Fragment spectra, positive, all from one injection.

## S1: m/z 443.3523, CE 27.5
55.0552/288  69.0708/211 [C5H9+]  81.0706/300 [C6H9+]  83.0864/246 [C6H11+]  93.0704/330 [C7H9+]  95.0861/481 [C7H11+]  105.0703/296 [C8H9+]  107.0860/443 [C8H11+]  109.1016/400 [C8H13+]  119.0859/445 [C9H11+]  121.1015/372 [C9H13+]  133.1014/350 [C10H13+]  135.1170/296 [C10H15+]  145.1016/298 [C11H13+]  147.1171/271 [C11H15+]  159.1169/298 [C12H15+]  187.1484/346 [C14H19+]  201.1638/286 [C15H21+]  205.1589/419 [C14H21O+]  407.3315/218 [C29H43O+ (loss of 2 H2O)]  425.3426/490 [C29H45O2+ (loss of H2O)]  443.3532/999 [C29H47O3+ precursor]
Best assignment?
Level 3: related to the [M+H-H2O]+ ion of Panaxatriol, CC1(C)CCCC(C)(C2CCC3(C)C2C(O)CC2C4(C)CCC(O)C(C)(C)C4C(O)CC23C)O1, with -CH4 (-16.0313 Da). Ion formula C29H47O3+. Treat the relationship as a lead only.

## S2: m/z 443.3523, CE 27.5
81.0706/220 [C6H9+]  93.0705/210 [C7H9+]  95.0861/262 [C7H11+]  105.0705/197 [C8H9+]  107.0861/314 [C8H11+]  109.1017/193 [C8H13+]  119.0859/307 [C9H11+]  121.1017/214 [C9H13+]  123.0808/143  131.0855/122 [C10H11+]  133.1012/247 [C10H13+]  135.1171/171 [C10H15+]  145.1014/214 [C11H13+]  147.1171/233 [C11H15+]  149.1323/121 [C11H17+]  159.1170/181 [C12H15+]  187.1486/200 [C14H19+]  201.1641/144 [C15H21+]  205.1589/304 [C14H21O+]  347.2581/276  425.3407/125 [C29H45O2+ (loss of H2O)]  443.3518/999 [C29H47O3+ precursor]
Annotation?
Level 3: related to the [M+H-H2O]+ ion of Panaxatriol, CC1(C)CCCC(C)(C2CCC3(C)C2C(O)CC2C4(C)CCC(O)C(C)(C)C4C(O)CC23C)O1, with -CH4 (-16.0313 Da). Ion formula C29H47O3+. Treat the relationship as a lead only.

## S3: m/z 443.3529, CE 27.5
67.0551/315 [C5H7+]  81.0707/571 [C6H9+]  91.0548/330 [C7H7+]  93.0704/619 [C7H9+]  95.0861/811 [C7H11+]  105.0704/664 [C8H9+]  107.0861/843 [C8H11+]  109.1016/415 [C8H13+]  119.0859/999 [C9H11+]  121.1013/708 [C9H13+]  131.0856/408 [C10H11+]  133.1014/793 [C10H13+]  135.1170/454 [C10H15+]  145.1014/600 [C11H13+]  147.1169/449 [C11H15+]  159.1170/416 [C12H15+]  161.1326/313 [C12H17+]  173.1328/340 [C13H17+]  187.1485/400 [C14H19+]  205.1587/684 [C14H21O+]  425.3497/328  443.3519/460 [C29H47O3+ precursor]
Identity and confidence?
Ion formula C29H47O3+; adduct and structure open.

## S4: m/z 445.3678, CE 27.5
55.0552/315 [C4H7+]  57.0708/701 [C4H9+]  69.0707/480 [C5H9+]  71.0864/408 [C5H11+]  81.0705/368 [C6H9+]  83.0862/323 [C6H11+]  85.1019/240 [C6H13+]  95.0859/277 [C7H11+]  97.1016/241 [C7H13+]  109.0651/591 [C7H9O+]  135.0805/185 [C9H11O+]  137.0599/999 [C8H9O2+]  139.0756/209 [C8H11O2+]  151.0753/426 [C9H11O2+]  165.0912/226 [C10H13O2+]  175.1118/207 [C12H15O+]  177.0914/184 [C11H13O2+]  207.1393/182 [C13H19O2+]  385.3467/344 [C27H45O+ (loss of C2H4O2)]  399.3632/277 [C28H47O+ (loss of CH2O2)]  403.3565/206 [C27H47O2+ (loss of C2H2O)]  417.3733/440 [C28H49O2+ (loss of CO)]
Identity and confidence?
Ion formula C29H49O3+; adduct and structure open. Class: Prenol lipids.
Structure candidates for C29H48O3 [M+H]+, most likely first: Cc1c(OC=O)cc2c(c1C)OC(C)(CCCC(C)CCCC(C)CCCC(C)C)CC2, p=0.08 | Cc1cc2c(c(C)c1OC=O)CCC(C)(CCCC(C)CCCC(C)CCCC(C)C)O2, p=0.05 | CC(=O)Oc1cc(C)c2c(c1)CCC(C)(CCCC(C)CCCC(C)CCCC(C)C)O2, p=0.04 | Cc1c(C)c2c(c(C=O)c1O)CCC(C)(CCCC(C)CCCC(C)CCCC(C)C)O2, p=0.04 | something else, p=0.79

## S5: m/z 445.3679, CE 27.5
55.0551/365 [C4H7+]  57.0708/436 [C4H9+]  69.0707/714 [C5H9+]  71.0864/330 [C5H11+]  81.0706/811 [C6H9+]  91.0546/308 [C7H7+]  93.0705/591 [C7H9+]  95.0861/949 [C7H11+]  105.0704/584 [C8H9+]  107.0860/628 [C8H11+]  109.1016/500 [C8H13+]  119.0860/514 [C9H11+]  121.1014/480 [C9H13+]  131.0857/372 [C10H11+]  133.1012/434 [C10H13+]  135.1171/354 [C10H15+]  145.1014/457 [C11H13+]  147.1170/415 [C11H15+]  159.1170/357 [C12H15+]  343.3359/439 [C25H43+]  427.3574/559 [C29H47O2+ (loss of H2O)]  445.3684/999 [C29H49O3+ precursor]
What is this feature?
Ion formula C29H49O3+; adduct and structure open.

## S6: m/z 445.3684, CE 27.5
69.0708/155 [C5H9+]  81.0707/211 [C6H9+]  93.0706/304 [C7H9+]  95.0862/320 [C7H11+]  105.0703/185 [C8H9+]  107.0861/434 [C8H11+]  109.1016/251 [C8H13+]  119.0859/253 [C9H11+]  121.1016/286 [C9H13+]  133.1015/160 [C10H13+]  135.1171/232 [C10H15+]  145.1015/151 [C11H13+]  147.1169/148 [C11H15+]  159.1170/202 [C12H15+]  163.1483/280 [C12H19+]  181.1590/205  201.1640/356 [C15H21+]  203.1797/317 [C15H23+]  219.1747/400 [C15H23O+]  237.1851/172 [C15H25O2+]  409.3470/999 [C29H45O+ (loss of 2 H2O)]  427.3584/177 [C29H47O2+ (loss of H2O)]
Best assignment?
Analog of Allobetulin (CC1(C)CCC23CCC4(C)C(CCC5C6(C)CCC(O)C(C)(C)C6CCC54C)C2C1OC3); mass difference +1.9793, +O -CH2. So [M+H]+ of C29H48O3. Treat the relationship as a lead only.

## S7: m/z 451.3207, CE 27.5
81.0706/358 [C6H9+]  93.0705/366 [C7H9+]  95.0861/492 [C7H11+]  105.0704/415 [C8H9+]  107.0860/565 [C8H11+]  109.1017/277 [C8H13+]  119.0859/770 [C9H11+]  121.1015/404 [C9H13+]  131.0857/240 [C10H11+]  133.1014/533 [C10H13+]  145.1015/513 [C11H13+]  147.1172/269 [C11H15+]  157.1012/233 [C12H13+]  159.1169/434 [C12H15+]  173.1328/322 [C13H17+]  175.1485/227 [C13H19+]  187.1480/303 [C14H19+]  199.1483/371 [C15H19+]  201.1641/514 [C15H21+]  405.3155/500 [C29H41O+ (loss of CH2O2)]  433.3115/261 [C30H41O2+ (loss of H2O)]  451.3214/999 [C30H43O3+ precursor]
Which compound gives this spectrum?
Ion formula C30H43O3+; adduct and structure open.

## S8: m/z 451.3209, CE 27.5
81.0706/324 [C6H9+]  93.0705/400 [C7H9+]  95.0861/493 [C7H11+]  105.0703/476 [C8H9+]  107.0860/680 [C8H11+]  119.0859/999 [C9H11+]  121.1014/564 [C9H13+]  131.0858/383 [C10H11+]  133.1015/566 [C10H13+]  135.1170/370 [C10H15+]  145.1013/816 [C11H13+]  147.1170/335 [C11H15+]  157.1014/399 [C12H13+]  159.1171/557 [C12H15+]  173.1327/379 [C13H17+]  175.1484/427 [C13H19+]  187.1485/532 [C14H19+]  199.1483/533 [C15H19+]  201.1640/539 [C15H21+]  205.1589/788  405.3153/454 [C29H41O+ (loss of CH2O2)]  451.3212/740 [C30H43O3+ precursor]
Identity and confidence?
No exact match. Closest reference: enoxolone, CC1(C(=O)O)CCC2(C)CCC3(C)C(=CC(=O)C4C5(C)CCC(O)C(C)(C)C5CCC43C)C2C1 ([M+H-H2O]+ 453.3363), shifted by -2.0157 (-H2). Ion formula C30H43O3+. The scaffold is a hypothesis.

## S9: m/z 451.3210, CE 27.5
93.0705/255 [C7H9+]  95.0862/306 [C7H11+]  105.0704/460 [C8H9+]  107.0859/419 [C8H11+]  119.0859/652 [C9H11+]  121.1015/247 [C9H13+]  133.1015/347 [C10H13+]  145.1013/460 [C11H13+]  147.1171/273 [C11H15+]  157.1015/455 [C12H13+]  159.1171/348 [C12H15+]  171.1170/360 [C13H15+]  173.1327/359 [C13H17+]  175.1483/311 [C13H19+]  187.1484/408 [C14H19+]  199.1483/954 [C15H19+]  201.1640/420 [C15H21+]  203.1432/255 [C14H19O+]  213.1640/437 [C16H21+]  229.1595/329 [C16H21O+]  405.3156/515 [C29H41O+ (loss of CH2O2)]  451.3217/999 [C30H43O3+ precursor]
What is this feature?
Ion formula C30H43O3+; adduct and structure open.

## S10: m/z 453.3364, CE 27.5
81.0706/255 [C6H9+]  93.0705/358 [C7H9+]  95.0861/485 [C7H11+]  105.0704/470 [C8H9+]  107.0860/628 [C8H11+]  109.1016/309 [C8H13+]  119.0859/999 [C9H11+]  121.1016/428 [C9H13+]  131.0857/295 [C10H11+]  133.1015/598 [C10H13+]  135.1170/313 [C10H15+]  145.1013/699 [C11H13+]  147.1169/447 [C11H15+]  159.1170/539 [C12H15+]  173.1328/327 [C13H17+]  187.1483/681 [C14H19+]  189.1638/695 [C14H21+]  201.1639/784 [C15H21+]  205.1588/571 [C14H21O+]  213.1642/269 [C16H21+]  407.3314/482 [C29H43O+ (loss of CH2O2)]  453.3377/587 [C30H45O3+ precursor]
Best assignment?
Ion formula C30H45O3+; adduct and structure open. Class: Prenol lipids.

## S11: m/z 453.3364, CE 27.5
81.0706/249 [C6H9+]  93.0705/311 [C7H9+]  95.0861/455 [C7H11+]  105.0703/444 [C8H9+]  107.0860/478 [C8H11+]  109.1016/218 [C8H13+]  119.0859/999 [C9H11+]  121.1015/395 [C9H13+]  131.0856/342 [C10H11+]  133.1014/574 [C10H13+]  135.1167/231 [C10H15+]  145.1014/672 [C11H13+]  147.1170/383 [C11H15+]  159.1170/577 [C12H15+]  173.1328/287 [C13H17+]  175.1484/217 [C13H19+]  187.1483/699 [C14H19+]  189.1639/699 [C14H21+]  201.1638/791 [C15H21+]  205.1588/565 [C14H21O+]  407.3309/357 [C29H43O+ (loss of CH2O2)]  453.3388/483 [C30H45O3+ precursor]
Identity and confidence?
Ion formula C30H45O3+; adduct and structure open. Class: Prenol lipids.

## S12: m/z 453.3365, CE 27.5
81.0706/209 [C6H9+]  93.0705/249 [C7H9+]  95.0861/282 [C7H11+]  105.0703/388 [C8H9+]  107.0860/634 [C8H11+]  119.0859/659 [C9H11+]  121.1015/353 [C9H13+]  131.0858/225 [C10H11+]  133.1014/491 [C10H13+]  135.1169/287 [C10H15+]  145.1013/472 [C11H13+]  147.1170/467 [C11H15+]  159.1170/465 [C12H15+]  161.1326/201 [C12H17+]  173.1329/310 [C13H17+]  175.1485/217 [C13H19+]  187.1484/410 [C14H19+]  189.1639/539 [C14H21+]  201.1640/433 [C15H21+]  215.1796/566 [C16H23+]  407.3314/448 [C29H43O+ (loss of CH2O2)]  453.3377/999 [C30H45O3+ precursor]
What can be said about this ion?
Ion formula C30H45O3+; adduct and structure open. Class: Prenol lipids.

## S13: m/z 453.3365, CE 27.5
81.0706/557 [C6H9+]  83.0499/843 [C5H7O+]  93.0705/562 [C7H9+]  95.0862/895 [C7H11+]  105.0704/753 [C8H9+]  107.0859/937 [C8H11+]  109.1016/451 [C8H13+]  119.0858/999 [C9H11+]  121.1015/509 [C9H13+]  131.0856/346 [C10H11+]  133.1014/600 [C10H13+]  145.1012/611 [C11H13+]  147.1170/599 [C11H15+]  159.1169/556 [C12H15+]  161.1325/573 [C12H17+]  175.1486/333 [C13H19+]  187.1486/396 [C14H19+]  189.1640/674 [C14H21+]  201.1638/814 [C15H21+]  203.1801/335 [C15H23+]  407.3309/486 [C29H43O+ (loss of CH2O2)]  453.3386/712 [C30H45O3+ precursor]
What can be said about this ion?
Ion formula C30H45O3+; adduct and structure open. Class: Prenol lipids.

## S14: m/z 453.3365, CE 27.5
55.0551/352 [C4H7+]  69.0707/337 [C5H9+]  81.0706/536 [C6H9+]  93.0704/539 [C7H9+]  95.0861/602 [C7H11+]  105.0704/498 [C8H9+]  107.0860/945 [C8H11+]  109.1016/443 [C8H13+]  119.0859/838 [C9H11+]  121.1015/682 [C9H13+]  131.0857/335 [C10H11+]  133.1013/753 [C10H13+]  145.1013/487 [C11H13+]  147.1169/631 [C11H15+]  159.1169/558 [C12H15+]  163.1482/403 [C12H19+]  171.1171/385 [C13H15+]  173.1327/335 [C13H17+]  185.1326/413 [C14H17+]  407.3321/719 [C29H43O+ (loss of CH2O2)]  435.3273/495 [C30H43O2+ (loss of H2O)]  453.3390/999 [C30H45O3+ precursor]
What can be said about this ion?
Ion formula C30H45O3+; adduct and structure open. Class: Prenol lipids.

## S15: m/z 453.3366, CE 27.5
81.0707/400 [C6H9+]  91.0548/303 [C7H7+]  93.0705/505 [C7H9+]  95.0862/562 [C7H11+]  105.0704/554 [C8H9+]  107.0861/776 [C8H11+]  109.1017/371 [C8H13+]  119.0860/944 [C9H11+]  121.1016/530 [C9H13+]  131.0858/351 [C10H11+]  133.1015/769 [C10H13+]  135.1170/330 [C10H15+]  145.1014/715 [C11H13+]  147.1170/674 [C11H15+]  157.1013/295 [C12H13+]  159.1171/667 [C12H15+]  173.1329/334 [C13H17+]  187.1485/564 [C14H19+]  189.1642/620 [C14H21+]  201.1640/574 [C15H21+]  407.3324/491 [C29H43O+ (loss of CH2O2)]  453.3390/999 [C30H45O3+ precursor]
What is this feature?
Ion formula C30H45O3+; adduct and structure open. Class: Prenol lipids.

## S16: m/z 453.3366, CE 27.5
81.0706/424 [C6H9+]  93.0705/403 [C7H9+]  95.0861/591 [C7H11+]  105.0703/558 [C8H9+]  107.0861/688 [C8H11+]  109.1016/371 [C8H13+]  119.0860/999 [C9H11+]  121.1015/551 [C9H13+]  131.0859/324 [C10H11+]  133.1014/667 [C10H13+]  145.1014/605 [C11H13+]  147.1171/425 [C11H15+]  159.1172/528 [C12H15+]  173.1328/291 [C13H17+]  175.1484/316 [C13H19+]  187.1482/487 [C14H19+]  189.1638/609 [C14H21+]  201.1641/750 [C15H21+]  205.1589/308 [C14H21O+]  213.1642/304 [C16H21+]  407.3317/457 [C29H43O+ (loss of CH2O2)]  453.3414/474 [C30H45O3+ precursor]
What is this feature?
Ion formula C30H45O3+; adduct and structure open. Class: Prenol lipids.

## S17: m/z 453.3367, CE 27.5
81.0707/367 [C6H9+]  93.0705/516 [C7H9+]  95.0861/584 [C7H11+]  105.0704/516 [C8H9+]  107.0860/834 [C8H11+]  109.1016/373 [C8H13+]  119.0859/999 [C9H11+]  121.1015/536 [C9H13+]  131.0858/348 [C10H11+]  133.1014/721 [C10H13+]  135.1171/325 [C10H15+]  145.1013/668 [C11H13+]  147.1170/639 [C11H15+]  159.1171/654 [C12H15+]  173.1329/335 [C13H17+]  185.1328/294 [C14H17+]  187.1483/692 [C14H19+]  189.1640/513 [C14H21+]  201.1639/492 [C15H21+]  213.1640/325 [C16H21+]  407.3314/513 [C29H43O+ (loss of CH2O2)]  453.3392/918 [C30H45O3+ precursor]
Best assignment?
Ion formula C30H45O3+; adduct and structure open. Class: Prenol lipids.

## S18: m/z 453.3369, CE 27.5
81.0706/702 [C6H9+]  93.0705/566 [C7H9+]  95.0862/999 [C7H11+]  105.0704/559 [C8H9+]  107.0861/955 [C8H11+]  109.1017/504 [C8H13+]  119.0859/975 [C9H11+]  121.1016/775 [C9H13+]  131.0857/547 [C10H11+]  133.1014/737 [C10H13+]  135.1172/522 [C10H15+]  145.1014/791 [C11H13+]  147.1169/457 [C11H15+]  149.1327/420 [C11H17+]  159.1171/608 [C12H15+]  175.1486/420 [C13H19+]  187.1486/617 [C14H19+]  189.1641/450 [C14H21+]  201.1640/875 [C15H21+]  205.1590/834 [C14H21O+]  407.3322/622 [C29H43O+ (loss of CH2O2)]  453.3379/520 [C30H45O3+ precursor]
Identity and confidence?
Ion formula C30H45O3+; adduct and structure open. Class: Prenol lipids.

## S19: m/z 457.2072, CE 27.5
55.0551/145 [C4H7+]  69.0344/145 [C4H5O+]  69.0708/174 [C5H9+]  79.0549/128 [C6H7+]  81.0706/174 [C6H9+]  91.0548/137 [C7H7+]  93.0705/333 [C7H9+]  95.0861/213 [C7H11+]  105.0704/264 [C8H9+]  107.0861/361 [C8H11+]  119.0859/313 [C9H11+]  121.0650/148 [C8H9O+]  121.1015/215 [C9H13+]  131.0857/217 [C10H11+]  133.1012/211 [C10H13+]  145.1014/195 [C11H13+]  147.1170/486 [C11H15+]  157.1015/129 [C12H13+]  173.1330/211 [C13H17+]  185.1327/121 [C14H17+]  191.1432/999 [C13H19O+]  209.1535/350 [C13H21O2+]
Identity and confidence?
C22H33O10+; most likely C22H32O10 as [M+H]+. No structure assigned.

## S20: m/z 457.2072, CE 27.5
55.0551/145 [C4H7+]  69.0344/145 [C4H5O+]  69.0708/174 [C5H9+]  79.0549/128 [C6H7+]  81.0706/174 [C6H9+]  91.0548/137 [C7H7+]  93.0705/333 [C7H9+]  95.0861/213 [C7H11+]  105.0704/264 [C8H9+]  107.0861/361 [C8H11+]  119.0859/313 [C9H11+]  121.0650/148 [C8H9O+]  121.1015/215 [C9H13+]  131.0857/217 [C10H11+]  133.1012/211 [C10H13+]  145.1014/195 [C11H13+]  147.1170/486 [C11H15+]  157.1015/129 [C12H13+]  173.1330/211 [C13H17+]  185.1327/121 [C14H17+]  191.1432/999 [C13H19O+]  209.1535/350 [C13H21O2+]
Annotation?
C22H33O10+; most likely C22H32O10 as [M+H]+. No structure assigned.

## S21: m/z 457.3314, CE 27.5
81.0706/233 [C6H9+]  91.0548/290 [C7H7+]  93.0705/236 [C7H9+]  95.0860/293 [C7H11+]  105.0704/758 [C8H9+]  107.0861/405 [C8H11+]  109.1018/363 [C8H13+]  119.0860/637 [C9H11+]  121.1014/339 [C9H13+]  131.0858/584 [C10H11+]  133.1014/486 [C10H13+]  145.1012/560 [C11H13+]  147.0807/290 [C10H11O+]  147.1171/260 [C11H15+]  149.0600/532 [C9H9O2+]  173.1328/368 [C13H17+]  187.1484/777 [C14H19+]  201.1278/253 [C14H17O+]  205.1589/865 [C14H21O+]  219.1383/883 [C14H19O2+]  223.1694/999 [C14H23O2+]  457.3307/702 [C29H45O4+ precursor]
What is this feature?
Ion formula C29H45O4+; adduct and structure open.

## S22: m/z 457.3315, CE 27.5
81.0705/80 [C6H9+]  93.0705/95 [C7H9+]  95.0862/126 [C7H11+]  99.0810/114 [C6H11O+]  105.0704/148 [C8H9+]  107.0860/163 [C8H11+]  109.1017/115 [C8H13+]  119.0859/184 [C9H11+]  121.1015/145 [C9H13+]  131.0857/95 [C10H11+]  133.1014/166 [C10H13+]  145.1015/137 [C11H13+]  147.1167/77 [C11H15+]  159.1171/115 [C12H15+]  173.1329/81 [C13H17+]  187.1482/106 [C14H19+]  189.1640/75 [C14H21+]  201.1280/102 [C14H17O+]  205.1595/85 [C14H21O+]  421.3106/97 [C29H41O2+ (loss of 2 H2O)]  439.3203/202 [C29H43O3+ (loss of H2O)]  457.3318/999 [C29H45O4+ precursor]
Annotation?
Ion formula C29H45O4+; adduct and structure open.
Structure candidates for C29H44O4 [M+H]+, most likely first: CC(C)=CCCC1=C2C(CC3(C)C2CC(O)C2C4(C)CCC(O)C(C)C4CCC23C)OC1=O, p=0.10 | something else, p=0.90

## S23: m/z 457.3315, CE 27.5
81.0707/51 [C6H9+]  85.0654/75 [C5H9O+]  93.0707/74 [C7H9+]  95.0861/79 [C7H11+]  99.0810/767 [C6H11O+]  105.0704/101 [C8H9+]  107.0860/165 [C8H11+]  109.1018/60 [C8H13+]  119.0860/109 [C9H11+]  121.1015/110 [C9H13+]  127.0756/512 [C7H11O2+]  131.0856/52 [C10H11+]  133.1015/104 [C10H13+]  135.1172/69 [C10H15+]  145.1012/77 [C11H13+]  147.1168/52 [C11H15+]  159.1169/72 [C12H15+]  201.1640/54 [C15H21+]  385.2732/83 [C25H37O3+ (loss of C4H8O)]  421.3119/56 [C29H41O2+ (loss of 2 H2O)]  439.3215/87 [C29H43O3+ (loss of H2O)]  457.3317/999 [C29H45O4+ precursor]
Identity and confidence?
Ion formula C29H45O4+; adduct and structure open.

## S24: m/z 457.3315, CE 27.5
81.0707/284 [C6H9+]  91.0549/288 [C7H7+]  93.0704/281 [C7H9+]  95.0860/289 [C7H11+]  99.0810/400 [C6H11O+]  105.0704/804 [C8H9+]  107.0861/455 [C8H11+]  109.1017/293 [C8H13+]  119.0860/618 [C9H11+]  121.1015/394 [C9H13+]  131.0858/486 [C10H11+]  133.1014/447 [C10H13+]  145.1014/726 [C11H13+]  147.0807/224 [C10H11O+]  147.1169/228 [C11H15+]  149.0599/579 [C9H9O2+]  173.1329/429 [C13H17+]  187.1486/715 [C14H19+]  205.1589/810 [C14H21O+]  219.1381/999 [C14H19O2+]  223.1692/952 [C14H23O2+]  457.3316/881 [C29H45O4+ precursor]
Annotation?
Ion formula C29H45O4+; adduct and structure open.

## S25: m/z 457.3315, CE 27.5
81.0706/107 [C6H9+]  95.0862/121 [C7H11+]  99.0809/146 [C6H11O+]  105.0704/146 [C8H9+]  107.0860/138 [C8H11+]  109.1018/106 [C8H13+]  119.0858/192 [C9H11+]  121.1016/128 [C9H13+]  131.0858/103 [C10H11+]  133.1015/151 [C10H13+]  145.1013/131 [C11H13+]  147.0806/90 [C10H11O+]  159.1170/116 [C12H15+]  173.1331/103 [C13H17+]  187.1480/76 [C14H19+]  201.1274/132 [C14H17O+]  205.1585/87 [C14H21O+]  215.1431/73 [C15H19O+]  219.1379/135 [C14H19O2+]  421.3101/147 [C29H41O2+ (loss of 2 H2O)]  439.3210/155 [C29H43O3+ (loss of H2O)]  457.3319/999 [C29H45O4+ precursor]
Identity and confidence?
Ion formula C29H45O4+; adduct and structure open.

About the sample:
Organism listed for the study: Rosa multiflora
Mass spectrometer: Q Exactive
Study: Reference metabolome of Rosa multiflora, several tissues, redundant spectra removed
